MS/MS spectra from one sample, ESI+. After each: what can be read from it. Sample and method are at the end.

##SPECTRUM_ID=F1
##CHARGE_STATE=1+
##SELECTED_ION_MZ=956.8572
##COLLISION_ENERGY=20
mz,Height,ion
123.117,50,C9H15+
263.234,54,
599.480,221,
599.504,723,C39H67O4+
600.502,336,C38H66NO4+
601.517,42,C39H69O4+
659.593,1000,C43H79O4+
660.601,509,C43H80O4+•
661.602,188,
662.615,46,
939.792,39,
939.840,140,C61H111O6+ (loss of NH3)
940.835,108,C60H110NO6+ (loss of CH4)
956.854,396,precursor
ID: The ion is C61H114NO6+. Estimated probability 1.00. Observed at 10.0 min.

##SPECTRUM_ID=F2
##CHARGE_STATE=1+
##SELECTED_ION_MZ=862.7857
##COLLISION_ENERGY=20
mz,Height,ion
193.159,145,C13H21O+
563.502,431,C36H67O4+
564.494,196,
565.489,137,
565.520,577,C36H69O4+
566.525,218,
575.501,875,C37H67O4+
576.500,240,C36H66NO4+
577.530,138,
589.519,1000,C38H69O4+
590.527,583,C38H70O4+•
603.522,151,C38H69NO4+•
604.533,133,C38H70NO4+
862.781,332,precursor
ID: The ion is C54H104NO6+. Estimated probability 0.99. Observed at 9.0 min.

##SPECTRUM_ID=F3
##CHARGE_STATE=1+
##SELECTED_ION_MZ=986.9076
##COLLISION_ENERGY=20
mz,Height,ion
109.098,32,
163.149,33,
265.254,37,
601.518,1000,C39H69O4+
602.523,442,
603.519,66,
687.628,809,C45H83O4+
688.629,440,C44H82NO4+
689.642,913,C45H85O4+
690.645,344,
691.651,48,
960.896,30,
969.878,36,
986.904,596,precursor
ID: The ion is C63H120NO6+. Estimated probability 1.00. Observed at 10.8 min.

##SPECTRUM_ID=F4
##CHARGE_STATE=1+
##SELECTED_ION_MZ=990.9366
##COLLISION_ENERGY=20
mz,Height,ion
265.262,225,
577.523,751,C37H69O4+
578.519,250,C36H68NO4+
605.522,330,
605.549,388,C39H73O4+
605.750,147,
689.633,379,C44H83NO4+•
690.640,199,C44H84NO4+
691.659,1000,C45H87O4+
692.652,519,C44H86NO4+
717.670,458,C47H89O4+
717.709,132,C48H93O3+
718.643,112,C46H86O5+•
718.682,153,
ID: The ion is C63H124NO6+. Likely class: Glycerolipids. Estimated probability 0.97. Observed at 11.8 min.

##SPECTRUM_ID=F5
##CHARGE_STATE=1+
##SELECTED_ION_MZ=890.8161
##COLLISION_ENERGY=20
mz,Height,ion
265.256,93,
589.509,200,C37H67NO4+•
591.507,222,
591.533,1000,C38H71O4+
592.497,231,C36H66NO5+
592.541,732,
593.548,198,C38H73O4+
594.505,191,C36H68NO5+
603.533,527,C39H71O4+
604.522,108,
604.547,240,C35H74NO6+
617.552,198,C40H73O4+
618.568,122,C36H76NO6+
890.818,147,precursor
ID: The ion is C56H108NO6+. Estimated probability 0.99. Observed at 9.5 min.

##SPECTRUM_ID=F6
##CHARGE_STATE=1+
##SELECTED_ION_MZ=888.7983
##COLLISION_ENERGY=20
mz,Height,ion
135.111,116,
263.233,94,
265.250,118,
589.521,1000,C38H69O4+
590.525,391,
591.512,225,
591.539,919,C38H71O4+
592.534,194,C37H70NO4+
601.504,211,C38H67NO4+•
601.526,349,
602.519,228,
603.532,279,C39H71O4+
871.760,121,
888.795,214,precursor
ID: The ion is C56H106NO6+. Likely class: Glycerolipids. Estimated probability 1.00. Observed at 9.1 min.

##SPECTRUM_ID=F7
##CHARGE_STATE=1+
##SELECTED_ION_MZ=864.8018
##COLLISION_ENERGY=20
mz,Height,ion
551.469,91,C34H63O5+
565.516,404,C36H69O4+
566.510,303,
566.545,115,
577.493,238,
577.526,494,
578.524,393,
591.536,1000,C38H71O4+
592.503,121,C37H68O5+•
592.545,463,
593.516,154,C37H69O5+
593.584,193,C39H77O3+
593.841,161,
864.798,166,precursor
ID: Ion C54H106NO6+, likely [M+NH4]+ of C54H102O6; structure open. Likely class: Glycerolipids. Estimated probability 0.93. Observed at 9.4 min.

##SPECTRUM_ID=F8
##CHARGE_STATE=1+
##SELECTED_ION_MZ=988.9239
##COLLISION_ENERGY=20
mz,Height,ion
603.535,655,C39H71O4+
604.538,241,
605.542,44,
689.644,1000,C45H85O4+
690.646,531,
691.644,81,
988.925,258,precursor
ID: triacylglycerol; TG 60:2; C63H118O6; [M+NH4]+. Only the total of carbons and double bonds is known. Observed at 11.2 min.

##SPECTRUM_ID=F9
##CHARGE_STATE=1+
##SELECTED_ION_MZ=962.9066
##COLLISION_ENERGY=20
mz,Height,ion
239.235,54,
577.518,909,C37H69O4+
578.523,381,
605.551,119,C39H73O4+
606.531,60,
661.621,93,
663.580,98,
663.628,598,C43H83O4+
664.631,369,
665.641,82,C43H85O4+
689.644,1000,C45H85O4+
690.643,463,C44H84NO4+
691.652,124,
962.908,641,precursor
ID: The ion is C61H120NO6+. Estimated probability 1.00. Observed at 11.2 min.

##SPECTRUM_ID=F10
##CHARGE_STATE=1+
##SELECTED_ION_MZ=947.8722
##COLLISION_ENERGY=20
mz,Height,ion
136.120,163,
245.232,305,
323.856,305,
340.297,177,
575.483,163,
576.521,333,C33H70NO6+
577.500,192,
601.513,787,C34H69N2O6+
603.535,142,
645.585,305,C42H77O4+
646.569,170,C40H74N2O4+•
647.584,270,C41H77NO4+•
647.658,1000,
947.882,950,precursor
ID: The ion is C59H115N2O6+. This ion alone may not settle the call. Estimated probability 0.91. Observed at 10.2 min.

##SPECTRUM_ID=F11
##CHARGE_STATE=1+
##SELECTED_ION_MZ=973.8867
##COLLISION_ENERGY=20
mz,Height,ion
153.132,259,
339.282,293,C23H35N2+
501.393,356,
599.492,414,
600.494,385,
601.530,396,C38H69N2O3+
621.478,333,
673.616,333,C44H81O4+
674.619,1000,
675.590,230,C43H79O5+
675.617,213,C43H81NO4+•
675.671,236,C44H87N2O2+
971.942,247,
973.891,448,precursor
ID: The ion is C61H117N2O6+. This ion alone may not settle the call. Estimated probability 0.91. Observed at 10.2 min.

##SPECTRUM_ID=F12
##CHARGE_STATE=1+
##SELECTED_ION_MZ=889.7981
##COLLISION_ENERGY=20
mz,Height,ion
263.237,281,C18H31O+
266.246,151,C17H32NO+
575.503,140,
588.510,325,
589.521,207,C38H69O4+
590.531,469,C38H70O4+•
591.441,114,
591.542,1000,C37H71N2O3+
599.508,96,
600.510,382,
602.518,527,C38H68NO4+
605.496,111,
871.740,198,
871.788,251,C55H103N2O5+ (loss of H2O)
ID: The ion is C55H105N2O6+. This ion alone may not settle the call. Estimated probability 0.95. Observed at 8.7 min.

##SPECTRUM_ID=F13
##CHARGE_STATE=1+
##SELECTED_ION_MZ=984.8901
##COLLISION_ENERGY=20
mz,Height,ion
205.186,40,
263.236,41,C18H31O+
599.500,650,C39H67O4+
600.507,267,
601.515,39,
685.604,46,
687.563,60,
687.629,1000,C45H83O4+
688.627,437,C44H82NO4+
689.631,173,
967.870,132,C63H115O6+ (loss of NH3)
968.874,84,
984.884,460,
ID: The ion is C63H118NO6+. Likely class: Glycerolipids. Estimated probability 1.00. Observed at 10.5 min.

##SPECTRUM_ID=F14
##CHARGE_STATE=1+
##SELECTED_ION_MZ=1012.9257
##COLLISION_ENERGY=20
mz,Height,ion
416.878,64,
453.429,60,C29H57O3+
581.484,67,
599.501,746,C39H67O4+
600.482,124,
600.508,279,C39H68O4+•
601.488,116,
714.598,74,
715.655,1000,C47H87O4+
715.687,309,C44H91O6+
716.657,452,
717.682,202,
739.202,148,
995.911,102,
ID: The ion is C65H122NO6+. Estimated probability 0.98. Observed at 11.0 min.

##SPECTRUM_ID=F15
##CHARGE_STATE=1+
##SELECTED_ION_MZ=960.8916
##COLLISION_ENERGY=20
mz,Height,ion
263.239,110,C18H31O+
575.500,988,C37H67O4+
576.507,402,C37H68O4+•
603.530,504,
604.543,209,C39H72O4+•
661.613,856,C43H81O4+
662.613,378,C42H80NO4+
663.626,1000,C43H83O4+
664.627,308,
687.625,951,C45H83O4+
688.625,361,
688.648,161,C41H86NO6+
689.630,105,
960.887,606,precursor
ID: Formula only (level 4): ion C61H118NO6+; adduct uncertain. Observed at 10.8 min.

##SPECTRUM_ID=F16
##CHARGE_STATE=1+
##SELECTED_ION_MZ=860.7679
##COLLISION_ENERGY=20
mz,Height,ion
339.299,132,
561.484,648,C36H65O4+
562.488,268,
563.504,422,C36H67O4+
564.514,169,
577.502,112,
587.506,179,C38H67O4+
588.498,105,C37H66NO4+
601.470,119,
601.501,238,
603.535,1000,C39H71O4+
604.532,325,C38H70NO4+
605.523,104,
860.758,221,
ID: The ion is C54H102NO6+. Likely class: Glycerolipids. Estimated probability 0.93. Observed at 8.7 min.

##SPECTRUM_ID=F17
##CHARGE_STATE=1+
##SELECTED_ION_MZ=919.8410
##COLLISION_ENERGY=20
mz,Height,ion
221.079,546,
267.018,173,
356.317,173,C21H42NO3+
577.510,692,C36H67NO4+•
590.530,200,C38H70O4+•
602.527,687,
603.518,168,C38H69NO4+•
603.540,409,
605.556,768,
618.536,1000,C38H70N2O4+•
619.534,627,C39H71O5+
632.563,297,C40H74NO4+
674.647,216,C44H84NO3+
740.297,238,
ID: The ion is C57H111N2O6+. This ion alone may not settle the call. Estimated probability 0.96. Observed at 9.6 min.

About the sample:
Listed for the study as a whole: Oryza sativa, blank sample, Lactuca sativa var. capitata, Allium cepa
Mass spectrometer: Waters Xevo G2 Q-Tof
Sample: biomaterial provider: NARO Genebank; organism: Oryza sativa; bio material: MAFF:JP71261; tissue: caryopsis; cultivar: Jarjan
Dataset: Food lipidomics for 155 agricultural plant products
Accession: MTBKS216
